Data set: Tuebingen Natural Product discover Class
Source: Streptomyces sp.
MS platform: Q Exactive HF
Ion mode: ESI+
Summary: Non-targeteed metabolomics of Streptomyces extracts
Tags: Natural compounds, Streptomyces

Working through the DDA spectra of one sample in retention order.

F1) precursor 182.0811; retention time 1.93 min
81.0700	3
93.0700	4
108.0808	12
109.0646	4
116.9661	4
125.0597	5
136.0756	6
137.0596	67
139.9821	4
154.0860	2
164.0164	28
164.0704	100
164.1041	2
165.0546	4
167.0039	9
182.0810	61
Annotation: Likely formula C9H11NO3 ([M+H]+, ion C9H12NO3+).
Structure candidates for C9H11NO3 [M+H]+, most likely first: 0.15 2-amino-1-(2,5-dihydroxy-4-methylphenyl)ethanone, Cc1cc(O)c(C(=O)CN)cc1O | 0.06 2-amino-1-(4-hydroxy-3-methoxyphenyl)ethanone, COc1cc(C(=O)CN)ccc1O | 0.05 2-amino-1-(2,4-dihydroxy-3-methylphenyl)ethanone, Cc1c(O)ccc(C(=O)CN)c1O | 0.04 2-amino-1-(3,4-dihydroxy-5-methylphenyl)ethanone, Cc1cc(C(=O)CN)cc(O)c1O | 0.03 2-amino-1-(2,4-dihydroxy-5-methylphenyl)ethanone, Cc1cc(C(=O)CN)c(O)cc1O | 0.67 not listed
Peaks: m/z 182.0810 C9H12NO3+ precursor | m/z 164.0704 C9H10NO2+ (loss of H2O) | m/z 137.0596 C8H9O2+ (loss of CH3NO) | m/z 136.0756 C8H10NO+ (loss of CH2O2) | m/z 125.0597 C7H9O2+ (loss of C2H3NO) | m/z 109.0646 C7H9O+ (loss of C2H3NO2) | m/z 108.0808 C7H10N+ (loss of C2H2O3) | m/z 93.0700 C7H9+ (loss of C2H3NO3)

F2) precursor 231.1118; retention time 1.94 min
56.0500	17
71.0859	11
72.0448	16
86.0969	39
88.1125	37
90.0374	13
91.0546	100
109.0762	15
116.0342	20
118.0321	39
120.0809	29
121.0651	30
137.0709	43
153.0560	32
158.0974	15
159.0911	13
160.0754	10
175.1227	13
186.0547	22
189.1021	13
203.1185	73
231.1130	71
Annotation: Ion formula C13H15N2O2+; adduct and structure open. May be an in-source fragment.
Peaks: m/z 231.1130 C13H15N2O2+ precursor | m/z 203.1185 C12H15N2O+ (loss of CO) | m/z 189.1021 C11H13N2O+ (loss of C2H2O) | m/z 186.0547 C11H8NO2+ (loss of C2H7N) | m/z 175.1227 C11H15N2+ (loss of C2O2) | m/z 160.0754 C10H10NO+ (loss of C3H5NO) | m/z 159.0911 C10H11N2+ (loss of C3H4O2) | m/z 158.0974 C11H12N+ (loss of C2H3NO2) | m/z 137.0709 C7H9N2O+ (loss of C6H6O) | m/z 121.0651 C8H9O+ | m/z 120.0809 C8H10N+ | m/z 109.0762 C6H9N2+ | m/z 91.0546 C7H7+ | m/z 72.0448 C3H6NO+ | m/z 71.0859 C5H11+ | m/z 56.0500 C3H6N+

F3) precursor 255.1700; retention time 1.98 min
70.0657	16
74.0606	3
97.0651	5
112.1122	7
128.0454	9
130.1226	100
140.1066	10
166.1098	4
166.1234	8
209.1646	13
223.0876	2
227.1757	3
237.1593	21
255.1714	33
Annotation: Likely formula C13H22N2O3 ([M+H]+, ion C13H23N2O3+). Class: Carboxylic acids and derivatives.
Peaks: m/z 255.1714 C13H23N2O3+ precursor | m/z 237.1593 C13H21N2O2+ (loss of H2O) | m/z 209.1646 C12H21N2O+ (loss of CH2O2) | m/z 166.1234 C10H16NO+ (loss of C3H7NO2) | m/z 140.1066 C8H14NO+ | m/z 130.1226 C7H16NO+ | m/z 112.1122 C7H14N+ | m/z 97.0651 C6H9O+ | m/z 70.0657 C4H8N+

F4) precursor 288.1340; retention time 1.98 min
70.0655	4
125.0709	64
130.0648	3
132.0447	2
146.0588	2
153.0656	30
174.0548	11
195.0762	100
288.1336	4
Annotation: Ion formula C15H18N3O3+; adduct and structure open.
Peaks: m/z 288.1336 C15H18N3O3+ precursor | m/z 195.0762 C9H11N2O3+ (loss of C6H7N) | m/z 174.0548 C10H8NO2+ | m/z 153.0656 C7H9N2O2+ | m/z 125.0709 C6H9N2O+

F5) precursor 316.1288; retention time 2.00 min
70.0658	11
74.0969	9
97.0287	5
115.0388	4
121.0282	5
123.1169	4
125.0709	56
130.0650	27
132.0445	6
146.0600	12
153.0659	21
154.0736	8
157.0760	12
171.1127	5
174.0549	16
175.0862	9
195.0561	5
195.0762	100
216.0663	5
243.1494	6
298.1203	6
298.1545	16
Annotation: Likely formula C16H17N3O4 ([M+H]+, ion C16H18N3O4+).
Structure candidates for C16H17N3O4 [M+H]+, most likely first: 0.08 Asperochramide D, O=C1NC(CC2(O)C(=O)Nc3ccccc32)C(=O)N2CCCC12 | 0.04 O=CNc1ccccc1C(=O)CC1NC(=O)C2CCCN2C1=O (in silico) | 0.88 not listed
Peaks: m/z 216.0663 C12H10NO3+ | m/z 195.0762 C9H11N2O3+ | m/z 195.0561 C12H7N2O+ | m/z 175.0862 C10H11N2O+ | m/z 174.0549 C10H8NO2+ | m/z 157.0760 C10H9N2+ | m/z 153.0659 C7H9N2O2+ | m/z 146.0600 C9H8NO+ | m/z 132.0445 C8H6NO+ | m/z 130.0650 C9H8N+ | m/z 125.0709 C6H9N2O+ | m/z 121.0282 C7H5O2+ | m/z 115.0388 C5H7O3+ | m/z 97.0287 C5H5O2+ | m/z 74.0969 C4H12N+ | m/z 70.0658 C4H8N+

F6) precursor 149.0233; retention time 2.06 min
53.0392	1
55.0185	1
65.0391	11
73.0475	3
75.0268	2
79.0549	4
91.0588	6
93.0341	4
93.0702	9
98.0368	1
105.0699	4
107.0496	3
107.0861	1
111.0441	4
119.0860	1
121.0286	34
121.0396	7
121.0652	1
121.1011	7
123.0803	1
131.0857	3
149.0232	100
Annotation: Ion formula C8H5O3+; adduct and structure open.
Peaks: m/z 149.0232 C8H5O3+ precursor | m/z 121.0286 C7H5O2+ (loss of CO) | m/z 93.0341 C6H5O+ (loss of C2O2) | m/z 65.0391 C5H5+ (loss of C3O3)

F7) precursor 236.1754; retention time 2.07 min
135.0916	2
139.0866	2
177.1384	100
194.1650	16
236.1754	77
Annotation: Ion formula C13H22N3O+; adduct and structure open.
Peaks: m/z 236.1754 C13H22N3O+ precursor | m/z 194.1650 C11H20N3+ (loss of C2H2O) | m/z 177.1384 C11H17N2+ (loss of C2H5NO)

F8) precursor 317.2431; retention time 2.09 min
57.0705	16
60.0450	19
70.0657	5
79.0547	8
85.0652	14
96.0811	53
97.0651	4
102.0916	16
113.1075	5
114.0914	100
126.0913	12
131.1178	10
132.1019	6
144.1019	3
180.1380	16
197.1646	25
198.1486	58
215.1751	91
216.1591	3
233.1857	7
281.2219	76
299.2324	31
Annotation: Ion formula C16H33N2O4+; adduct and structure open.
Peaks: m/z 299.2324 C16H31N2O3+ (loss of H2O) | m/z 281.2219 C16H29N2O2+ (loss of 2 H2O) | m/z 233.1857 C11H25N2O3+ (loss of C5H8O) | m/z 215.1751 C11H23N2O2+ | m/z 198.1486 C11H20NO2+ | m/z 197.1646 C11H21N2O+ | m/z 132.1019 C6H14NO2+ | m/z 131.1178 C6H15N2O+ | m/z 126.0913 C7H12NO+ | m/z 114.0914 C6H12NO+ | m/z 113.1075 C6H13N2+ | m/z 102.0916 C5H12NO+ | m/z 97.0651 C6H9O+ | m/z 96.0811 C6H10N+ | m/z 85.0652 C5H9O+ | m/z 79.0547 C6H7+ | m/z 70.0657 C4H8N+ | m/z 60.0450 C2H6NO+ | m/z 57.0705 C4H9+

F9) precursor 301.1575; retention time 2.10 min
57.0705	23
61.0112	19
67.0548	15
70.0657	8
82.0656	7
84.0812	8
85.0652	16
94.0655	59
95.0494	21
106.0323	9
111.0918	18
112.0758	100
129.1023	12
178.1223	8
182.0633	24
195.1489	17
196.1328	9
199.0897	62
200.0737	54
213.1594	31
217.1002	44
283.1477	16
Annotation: Best ion formula, uncertain: C14H25N2O3S+.
Peaks: m/z 283.1477 C14H23N2O2S+ (loss of H2O) | m/z 217.1002 C9H17N2O2S+ (loss of C5H8O) | m/z 213.1594 C11H21N2O2+ (loss of C3H4OS) | m/z 200.0737 C9H14NO2S+ | m/z 199.0897 C9H15N2OS+ | m/z 196.1328 C11H18NO2+ | m/z 195.1489 C11H19N2O+ | m/z 182.0633 C9H12NOS+ | m/z 178.1223 C11H16NO+ | m/z 129.1023 C6H13N2O+ | m/z 112.0758 C6H10NO+ | m/z 111.0918 C6H11N2+ | m/z 106.0323 C3H8NOS+ | m/z 95.0494 C6H7O+ | m/z 94.0655 C6H8N+ | m/z 85.0652 C5H9O+ | m/z 84.0812 C5H10N+ | m/z 82.0656 C5H8N+ | m/z 70.0657 C4H8N+ | m/z 67.0548 C5H7+ | m/z 61.0112 C2H5S+ | m/z 57.0705 C4H9+

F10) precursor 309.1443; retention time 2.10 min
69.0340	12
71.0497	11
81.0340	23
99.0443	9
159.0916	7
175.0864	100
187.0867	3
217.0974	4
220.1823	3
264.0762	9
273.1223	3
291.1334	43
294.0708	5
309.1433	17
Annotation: Likely formula C15H20N2O5 ([M+H]+, ion C15H21N2O5+). Class: Diazanaphthalenes.
Structure candidates for C15H20N2O5 [M+H]+, most likely first: 0.44 Cc1cc2ncc(=O)n(CC(O)C(O)C(O)CO)c2cc1C | 0.56 not listed
Peaks: m/z 309.1433 C15H21N2O5+ precursor | m/z 291.1334 C15H19N2O4+ (loss of H2O) | m/z 175.0864 C10H11N2O+ | m/z 159.0916 C10H11N2+ | m/z 99.0443 C5H7O2+ | m/z 81.0340 C5H5O+ | m/z 71.0497 C4H7O+ | m/z 69.0340 C4H5O+

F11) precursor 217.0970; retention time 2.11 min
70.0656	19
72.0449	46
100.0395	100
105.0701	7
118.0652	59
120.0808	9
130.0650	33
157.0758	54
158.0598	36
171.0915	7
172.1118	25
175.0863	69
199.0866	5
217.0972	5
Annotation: Ion formula C12H13N2O2+; adduct and structure open. Class: Indoles and derivatives.
Peaks: m/z 217.0972 C12H13N2O2+ precursor | m/z 199.0866 C12H11N2O+ (loss of H2O) | m/z 175.0863 C10H11N2O+ (loss of C2H2O) | m/z 171.0915 C11H11N2+ (loss of CH2O2) | m/z 158.0598 C10H8NO+ (loss of C2H5NO) | m/z 157.0758 C10H9N2+ (loss of C2H4O2) | m/z 130.0650 C9H8N+ (loss of C3H5NO2) | m/z 120.0808 C8H10N+ (loss of C4H3NO2) | m/z 118.0652 C8H8N+ (loss of C4H5NO2) | m/z 105.0701 C8H9+ | m/z 100.0395 C4H6NO2+ | m/z 72.0449 C3H6NO+ | m/z 70.0656 C4H8N+

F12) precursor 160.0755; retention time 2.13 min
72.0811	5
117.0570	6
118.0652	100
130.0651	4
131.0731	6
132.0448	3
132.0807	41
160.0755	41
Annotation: Likely formula C10H9NO ([M+H]+, ion C10H10NO+). Class: Indoles and derivatives.
Structure candidates for C10H9NO [M+H]+, most likely first: 0.28 Indole-3-acetaldehyde, O=CCc1c[nH]c2ccccc12 | 0.72 not listed
Peaks: m/z 160.0755 C10H10NO+ precursor | m/z 132.0807 C9H10N+ (loss of CO) | m/z 130.0651 C9H8N+ (loss of CH2O) | m/z 118.0652 C8H8N+ (loss of C2H2O)

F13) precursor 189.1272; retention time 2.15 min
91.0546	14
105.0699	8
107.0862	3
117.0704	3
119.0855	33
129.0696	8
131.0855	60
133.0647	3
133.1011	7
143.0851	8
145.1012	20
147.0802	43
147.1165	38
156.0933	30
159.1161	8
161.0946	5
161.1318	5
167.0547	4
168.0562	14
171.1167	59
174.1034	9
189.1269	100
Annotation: Ion formula C13H17O+; adduct and structure open.
Peaks: m/z 189.1269 C13H17O+ precursor | m/z 174.1034 C12H14O+• | m/z 171.1167 C13H15+ (loss of H2O) | m/z 161.1318 C12H17+ (loss of CO) | m/z 159.1161 C12H15+ (loss of CH2O) | m/z 156.0933 C12H12+• | m/z 147.1165 C11H15+ (loss of C2H2O) | m/z 147.0802 C10H11O+ (loss of C3H6) | m/z 145.1012 C11H13+ (loss of C2H4O) | m/z 143.0851 C11H11+ (loss of C2H6O) | m/z 133.1011 C10H13+ (loss of C3H4O) | m/z 133.0647 C9H9O+ (loss of C4H8) | m/z 131.0855 C10H11+ (loss of C3H6O) | m/z 129.0696 C10H9+ (loss of C3H8O) | m/z 119.0855 C9H11+ (loss of C4H6O) | m/z 117.0704 C9H9+ (loss of C4H8O) | m/z 107.0862 C8H11+ (loss of C5H6O) | m/z 105.0699 C8H9+ (loss of C5H8O) | m/z 91.0546 C7H7+ (loss of C6H10O)

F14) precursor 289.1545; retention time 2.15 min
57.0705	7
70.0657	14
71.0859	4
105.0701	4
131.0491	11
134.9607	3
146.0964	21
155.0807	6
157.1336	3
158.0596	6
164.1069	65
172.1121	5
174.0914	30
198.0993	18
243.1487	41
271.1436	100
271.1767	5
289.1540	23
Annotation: Likely formula C16H20N2O3 ([M+H]+, ion C16H21N2O3+). Class: Carboxylic acids and derivatives.
Structure candidates for C16H20N2O3 [M+H]+, most likely first: 0.17 O=C1C(Cc2ccccc2)N(CCO)C(=O)C2CCCN12 (in silico) | 0.83 not listed
Peaks: m/z 289.1540 C16H21N2O3+ precursor | m/z 271.1436 C16H19N2O2+ (loss of H2O) | m/z 243.1487 C15H19N2O+ (loss of CH2O2) | m/z 198.0993 C9H14N2O3+• | m/z 174.0914 C11H12NO+ | m/z 172.1121 C12H14N+ | m/z 164.1069 C10H14NO+ | m/z 158.0596 C10H8NO+ | m/z 155.0807 C7H11N2O2+ | m/z 146.0964 C10H12N+ | m/z 131.0491 C9H7O+ | m/z 105.0701 C8H9+ | m/z 70.0657 C4H8N+ | m/z 57.0705 C4H9+

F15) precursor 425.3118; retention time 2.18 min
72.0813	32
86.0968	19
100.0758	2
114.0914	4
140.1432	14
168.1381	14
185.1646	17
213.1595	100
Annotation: Ion formula C22H41N4O4+; adduct and structure open. Class: Carboxylic acids and derivatives.
Peaks: m/z 213.1595 C11H21N2O2+ | m/z 185.1646 C10H21N2O+ | m/z 168.1381 C10H18NO+ | m/z 140.1432 C9H18N+ | m/z 86.0968 C5H12N+ | m/z 72.0813 C4H10N+

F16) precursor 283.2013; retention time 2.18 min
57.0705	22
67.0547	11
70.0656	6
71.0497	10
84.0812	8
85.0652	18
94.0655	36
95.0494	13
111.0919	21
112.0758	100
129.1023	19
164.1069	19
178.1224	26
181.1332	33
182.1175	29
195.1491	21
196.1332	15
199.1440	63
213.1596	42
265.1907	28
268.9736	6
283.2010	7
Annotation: Best ion formula, uncertain: C15H27N2O3+.
Peaks: m/z 283.2010 C15H27N2O3+ precursor | m/z 265.1907 C15H25N2O2+ (loss of H2O) | m/z 213.1596 C11H21N2O2+ (loss of C4H6O) | m/z 199.1440 C10H19N2O2+ (loss of C5H8O) | m/z 196.1332 C11H18NO2+ (loss of C4H9NO) | m/z 195.1491 C11H19N2O+ (loss of C4H8O2) | m/z 182.1175 C10H16NO2+ | m/z 181.1332 C10H17N2O+ | m/z 178.1224 C11H16NO+ | m/z 164.1069 C10H14NO+ | m/z 129.1023 C6H13N2O+ | m/z 112.0758 C6H10NO+ | m/z 111.0919 C6H11N2+ | m/z 95.0494 C6H7O+ | m/z 94.0655 C6H8N+ | m/z 85.0652 C5H9O+ | m/z 84.0812 C5H10N+ | m/z 71.0497 C4H7O+ | m/z 70.0656 C4H8N+ | m/z 67.0547 C5H7+ | m/z 57.0705 C4H9+

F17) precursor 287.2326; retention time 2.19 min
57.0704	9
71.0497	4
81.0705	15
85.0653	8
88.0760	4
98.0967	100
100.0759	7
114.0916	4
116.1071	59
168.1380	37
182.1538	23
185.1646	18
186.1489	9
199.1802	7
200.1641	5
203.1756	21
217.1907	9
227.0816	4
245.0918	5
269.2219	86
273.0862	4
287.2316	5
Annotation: Likely formula C15H30N2O3 ([M+H]+, ion C15H31N2O3+). Class: Fatty Acyls.
Peaks: m/z 287.2316 C15H31N2O3+ precursor | m/z 269.2219 C15H29N2O2+ (loss of H2O) | m/z 217.1907 C11H25N2O2+ (loss of C4H6O) | m/z 203.1756 C10H23N2O2+ (loss of C5H8O) | m/z 200.1641 C11H22NO2+ (loss of C4H9NO) | m/z 199.1802 C11H23N2O+ (loss of C4H8O2) | m/z 186.1489 C10H20NO2+ | m/z 185.1646 C10H21N2O+ | m/z 182.1538 C11H20NO+ | m/z 168.1380 C10H18NO+ | m/z 116.1071 C6H14NO+ | m/z 100.0759 C5H10NO+ | m/z 98.0967 C6H12N+ | m/z 88.0760 C4H10NO+ | m/z 85.0653 C5H9O+ | m/z 81.0705 C6H9+ | m/z 57.0704 C4H9+

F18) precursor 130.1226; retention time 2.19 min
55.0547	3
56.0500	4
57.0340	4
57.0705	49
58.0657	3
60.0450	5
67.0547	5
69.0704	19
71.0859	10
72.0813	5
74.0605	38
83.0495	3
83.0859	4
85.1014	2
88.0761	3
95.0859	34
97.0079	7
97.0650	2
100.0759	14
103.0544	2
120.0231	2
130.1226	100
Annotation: Ion formula C7H16NO+; adduct and structure open.
Peaks: m/z 130.1226 C7H16NO+ precursor | m/z 100.0759 C5H10NO+ (loss of C2H6) | m/z 95.0859 C7H11+ (loss of H2O + NH3) | m/z 88.0761 C4H10NO+ (loss of C3H6) | m/z 83.0859 C6H11+ (loss of CH5NO) | m/z 74.0605 C3H8NO+ (loss of C4H8) | m/z 72.0813 C4H10N+ (loss of C3H6O) | m/z 71.0859 C5H11+ (loss of C2H5NO) | m/z 69.0704 C5H9+ (loss of C2H7NO) | m/z 67.0547 C5H7+ (loss of C2H9NO) | m/z 60.0450 C2H6NO+ (loss of C5H10) | m/z 58.0657 C3H8N+ (loss of C4H8O) | m/z 57.0705 C4H9+ (loss of C3H7NO) | m/z 57.0340 C3H5O+ (loss of C4H11N) | m/z 56.0500 C3H6N+ (loss of C4H10O) | m/z 55.0547 C4H7+ (loss of C3H9NO)

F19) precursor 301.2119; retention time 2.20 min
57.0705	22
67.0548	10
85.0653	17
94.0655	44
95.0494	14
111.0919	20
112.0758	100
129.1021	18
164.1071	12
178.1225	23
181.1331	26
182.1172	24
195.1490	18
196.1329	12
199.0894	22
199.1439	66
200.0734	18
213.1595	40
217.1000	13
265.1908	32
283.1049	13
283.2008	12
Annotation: Likely formula C15H28N2O4 ([M+H]+, ion C15H29N2O4+).
Peaks: m/z 265.1908 C15H25N2O2+ (loss of 2 H2O) | m/z 213.1595 C11H21N2O2+ (loss of C4H8O2) | m/z 199.1439 C10H19N2O2+ | m/z 196.1329 C11H18NO2+ | m/z 195.1490 C11H19N2O+ | m/z 182.1172 C10H16NO2+ | m/z 181.1331 C10H17N2O+ | m/z 164.1071 C10H14NO+ | m/z 129.1021 C6H13N2O+ | m/z 112.0758 C6H10NO+ | m/z 111.0919 C6H11N2+ | m/z 95.0494 C6H7O+ | m/z 94.0655 C6H8N+ | m/z 85.0653 C5H9O+ | m/z 67.0548 C5H7+ | m/z 57.0705 C4H9+

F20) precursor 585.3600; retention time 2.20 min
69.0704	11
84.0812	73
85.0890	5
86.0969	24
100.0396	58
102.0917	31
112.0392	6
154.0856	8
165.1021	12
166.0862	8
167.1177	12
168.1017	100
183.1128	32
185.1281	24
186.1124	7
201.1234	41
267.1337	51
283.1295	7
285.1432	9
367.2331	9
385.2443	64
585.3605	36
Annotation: Likely formula C27H48N6O8 ([M+H]+, ion C27H49N6O8+). Class: Macrolactams.
Structure candidates for C27H48N6O8 [M+H]+, most likely first: 0.30 dehydroxynocardamine, O=C1CCC(O)=NCCCCCN=C(O)CCC(O)=NCCCCCN(O)C(=O)CCC(O)=NCCCCCN1O | 0.09 O=C1CCC(=O)NCCCCCN(O)C(=O)CCC(=O)NCCCCCNC(=O)CCC(=O)N(O)CCCCCN1 (in silico) | 0.61 not listed
Peaks: m/z 585.3605 C27H49N6O8+ precursor | m/z 385.2443 C18H33N4O5+ | m/z 267.1337 C13H19N2O4+ | m/z 201.1234 C9H17N2O3+ | m/z 186.1124 C9H16NO3+ | m/z 185.1281 C9H17N2O2+ | m/z 183.1128 C9H15N2O2+ | m/z 168.1017 C9H14NO2+ | m/z 167.1177 C9H15N2O+ | m/z 166.0862 C9H12NO2+ | m/z 165.1021 C9H13N2O+ | m/z 154.0856 C8H12NO2+ | m/z 112.0392 C5H6NO2+ | m/z 102.0917 C5H12NO+ | m/z 100.0396 C4H6NO2+ | m/z 86.0969 C5H12N+ | m/z 84.0812 C5H10N+ | m/z 69.0704 C5H9+

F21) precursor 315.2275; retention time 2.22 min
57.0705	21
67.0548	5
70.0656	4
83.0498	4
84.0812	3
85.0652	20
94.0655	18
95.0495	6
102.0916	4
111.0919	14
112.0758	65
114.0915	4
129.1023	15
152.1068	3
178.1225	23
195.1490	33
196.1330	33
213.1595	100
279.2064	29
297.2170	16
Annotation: Likely formula C16H30N2O4 ([M+H]+, ion C16H31N2O4+).
Structure candidates for C16H30N2O4 [M+H]+, most likely first: 0.15 CC(C)CC(=O)NCC1CCC(NC(=O)CC(C)C)C(O)O1 | 0.85 not listed
Peaks: m/z 297.2170 C16H29N2O3+ (loss of H2O) | m/z 279.2064 C16H27N2O2+ (loss of 2 H2O) | m/z 213.1595 C11H21N2O2+ | m/z 196.1330 C11H18NO2+ | m/z 195.1490 C11H19N2O+ | m/z 129.1023 C6H13N2O+ | m/z 112.0758 C6H10NO+ | m/z 111.0919 C6H11N2+ | m/z 95.0495 C6H7O+ | m/z 94.0655 C6H8N+ | m/z 85.0652 C5H9O+ | m/z 67.0548 C5H7+ | m/z 57.0705 C4H9+

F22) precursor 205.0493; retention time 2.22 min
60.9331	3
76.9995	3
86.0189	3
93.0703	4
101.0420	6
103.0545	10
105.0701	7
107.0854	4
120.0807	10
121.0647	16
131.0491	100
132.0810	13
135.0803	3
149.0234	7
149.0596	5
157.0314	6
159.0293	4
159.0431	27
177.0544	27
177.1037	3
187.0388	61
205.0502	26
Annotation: Ion formula C11H9O4+; adduct and structure open.
Peaks: m/z 205.0502 C11H9O4+ precursor | m/z 187.0388 C11H7O3+ (loss of H2O) | m/z 177.0544 C10H9O3+ (loss of CO) | m/z 149.0596 C9H9O2+ (loss of C2O2) | m/z 149.0234 C8H5O3+ (loss of C3H4O) | m/z 131.0491 C9H7O+ (loss of C2H2O3) | m/z 121.0647 C8H9O+ (loss of C3O3) | m/z 105.0701 C8H9+ (loss of C3O4) | m/z 103.0545 C8H7+

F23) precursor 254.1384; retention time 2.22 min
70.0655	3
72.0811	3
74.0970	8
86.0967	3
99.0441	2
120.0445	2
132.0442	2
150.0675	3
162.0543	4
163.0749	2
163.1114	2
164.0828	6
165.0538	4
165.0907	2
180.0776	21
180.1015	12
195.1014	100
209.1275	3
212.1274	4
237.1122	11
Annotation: Ion formula C13H20NO4+; adduct and structure open.
Peaks: m/z 237.1122 C13H17O4+ (loss of NH3) | m/z 195.1014 C11H15O3+ (loss of C2H5NO) | m/z 180.1015 C10H14NO2+ (loss of C3H6O2) | m/z 180.0776 C10H12O3+• | m/z 165.0538 C9H9O3+ (loss of C4H11NO) | m/z 74.0970 C4H12N+

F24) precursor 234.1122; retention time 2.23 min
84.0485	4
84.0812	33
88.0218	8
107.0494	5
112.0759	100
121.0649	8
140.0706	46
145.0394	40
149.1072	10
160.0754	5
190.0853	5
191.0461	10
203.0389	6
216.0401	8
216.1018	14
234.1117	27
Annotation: Likely formula C13H15NO3 ([M+H]+, ion C13H16NO3+). Class: Organooxygen compounds.
Structure candidates for C13H15NO3 [M+H]+, most likely first: 0.50 1-[2-(4-hydroxyphenyl)-2-oxoethyl]piperidin-2-one, O=C(CN1CCCCC1=O)c1ccc(O)cc1 | 0.16 1-[2-(2-hydroxyphenyl)-2-oxoethyl]piperidin-2-one, O=C(CN1CCCCC1=O)c1ccccc1O | 0.34 not listed
Peaks: m/z 234.1117 C13H16NO3+ precursor | m/z 216.1018 C13H14NO2+ (loss of H2O) | m/z 160.0754 C10H10NO+ (loss of C3H6O2) | m/z 140.0706 C7H10NO2+ (loss of C6H6O) | m/z 121.0649 C8H9O+ | m/z 112.0759 C6H10NO+ | m/z 107.0494 C7H7O+ | m/z 84.0812 C5H10N+

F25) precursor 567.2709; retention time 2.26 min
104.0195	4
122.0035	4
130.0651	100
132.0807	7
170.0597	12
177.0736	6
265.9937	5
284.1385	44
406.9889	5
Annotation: Ion formula C32H35N6O4+; adduct and structure open. Class: Carboxylic acids and derivatives.
Structure candidates for C16H17N3O2 [2M+H]+, most likely first: 0.30 cyclo(L-Trp-L-Pro), O=C1NC(Cc2c[nH]c3ccccc23)C(=O)N2CCCC12 | 0.70 not listed
Peaks: m/z 170.0597 C11H8NO+ | m/z 132.0807 C9H10N+ | m/z 130.0651 C9H8N+
